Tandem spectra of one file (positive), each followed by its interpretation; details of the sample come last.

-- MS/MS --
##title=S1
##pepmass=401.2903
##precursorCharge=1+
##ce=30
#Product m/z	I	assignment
95.0857	1.000	C7H11+
127.0391	0.767	C6H7O3+
85.0286	0.765	C4H5O2+
71.0857	0.764	C5H11+
85.1014	0.709	C6H13+
239.2374	0.709	C16H31O+ (C6H10O5 lost)
81.0701	0.628	C6H9+
109.1013	0.580	C8H13+
81.0337	0.559	C5H5O+
83.0857	0.499	C6H11+
109.0285	0.489	C6H5O2+
97.0287	0.416	C5H5O2+
97.1013	0.312	C7H13+
123.1170	0.253	C9H15+
Result: The ion is C22H41O6+. Eluted at 8.3 min.

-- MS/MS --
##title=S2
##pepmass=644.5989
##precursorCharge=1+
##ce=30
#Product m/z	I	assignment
417.3728	1.000	C28H49O2+
151.0756	0.792	C9H11O2+
153.0911	0.178	C9H13O2+
135.0800	0.063	C9H11O+
97.1012	0.051	C7H13+
627.5666	0.049
139.0752	0.046	C8H11O2+
111.1165	0.045	C8H15+
83.0854	0.044	C6H11+
Result: The ion is C42H78NO3+. Eluted at 9.4 min.

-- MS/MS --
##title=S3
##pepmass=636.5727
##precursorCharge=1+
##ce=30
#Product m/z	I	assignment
81.0701	1.000	C6H9+
95.0858	0.788	C7H11+
109.1014	0.605	C8H13+
121.1012	0.559
107.0854	0.481	C8H11+
149.1329	0.442	C11H17+
93.0702	0.368	C7H9+
123.1172	0.344	C9H15+
135.1173	0.326	C10H15+
203.1804	0.258	C15H23+
119.0860	0.248	C9H11+
137.1330	0.237	C10H17+
216.8087	0.236
161.1329	0.232	C12H17+
Result: Likely formula C43H70O2 ([M+NH4]+, ion C43H74NO2+). Eluted at 8.0 min.

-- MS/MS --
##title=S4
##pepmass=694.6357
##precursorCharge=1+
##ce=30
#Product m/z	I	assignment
659.5983	1.000	C43H79O4+ (H2O + NH3 lost)
367.3213	0.887	C23H43O3+
676.6613	0.508
95.0857	0.175	C7H11+
81.0701	0.165	C6H9+
83.0857	0.158	C6H11+
97.1014	0.147	C7H13+
109.1015	0.113	C8H13+
262.2534	0.112	C18H32N+
280.2638	0.106	C18H34NO+
298.2750	0.103	C18H36NO2+
121.1014	0.076
339.2916	0.071
135.1170	0.066	C10H15+
Result: Level 3: DG 20:1_20:1 | C43H80O5 | [M+NH4]+. Eluted at 8.1 min.

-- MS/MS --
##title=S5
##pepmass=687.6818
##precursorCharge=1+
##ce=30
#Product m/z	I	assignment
687.6816	1.000	C50H87+ (precursor)
81.0700	0.880	C6H9+
95.0857	0.667	C7H11+
109.1013	0.472	C8H13+
121.1014	0.402
149.1327	0.376	C11H17+
135.1170	0.260	C10H15+
107.0857	0.258	C8H11+
123.1170	0.241	C9H15+
163.1484	0.233	C12H19+
161.1326	0.229	C12H17+
119.0858	0.203	C9H11+
189.1642	0.193	C14H21+
93.0700	0.191	C7H9+
Result: C50H87+ fits the precursor and fragments; [M+H]+ of C50H86. Structure not assigned. Eluted at 9.5 min.

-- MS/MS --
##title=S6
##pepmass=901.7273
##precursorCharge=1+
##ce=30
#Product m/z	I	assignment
901.7265	1.000	C57H98NaO6+ (precursor)
81.0700	0.038	C6H9+
619.4709	0.037	C39H64NaO4+
95.0856	0.037	C7H11+
621.4855	0.035	C39H66NaO4+
623.5016	0.034	C39H68NaO4+
601.5201	0.023	C39H69O4+
599.5041	0.022	C39H67O4+
93.0701	0.022	C7H9+
597.4882	0.020
121.1014	0.017
109.1014	0.015	C8H13+
79.0544	0.015	C6H7+
135.1170	0.013	C10H15+
Result: Best ion formula, uncertain: C57H98NaO6+. Eluted at 9.7 min.

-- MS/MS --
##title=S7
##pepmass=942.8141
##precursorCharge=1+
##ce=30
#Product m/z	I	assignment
631.5675	1.000	C41H75O4+
615.4996	0.580	C39H67O5+
81.0701	0.522	C6H9+
95.0857	0.521	C7H11+
643.5312	0.454	C41H71O5+
259.2059	0.352	C18H27O+
121.1014	0.344
93.0701	0.302	C7H9+
83.0856	0.277	C6H11+
135.1170	0.265	C10H15+
107.0856	0.261	C8H11+
109.1015	0.210	C8H13+
277.2165	0.205	C18H29O2+
79.0543	0.191	C6H7+
Result: Best formula C59H104O7 as [M+NH4]+; not identified further. Eluted at 9.4 min.

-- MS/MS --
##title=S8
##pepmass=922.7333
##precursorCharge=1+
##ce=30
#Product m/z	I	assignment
922.7327	1.000	C52H101NNaO10+ (precursor)
500.3196	0.022	C24H47NNaO8+
742.6700	0.006	C46H89NNaO4+ (C6H12O6 lost)
760.6783	0.006	C46H91NNaO5+ (C6H10O5 lost)
Result: Likely formula C52H101NO10 ([M+Na]+, ion C52H101NNaO10+). Likely class: Sphingolipids. Eluted at 8.0 min.

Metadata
Organism or sample type: Arabidopsis thaliana
Instrument: Thermo Q Exactive HF hybrid Orbitrap
Sample: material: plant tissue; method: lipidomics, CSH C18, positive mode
Dataset: Arabidopsis Nit1 knockout metabolomics
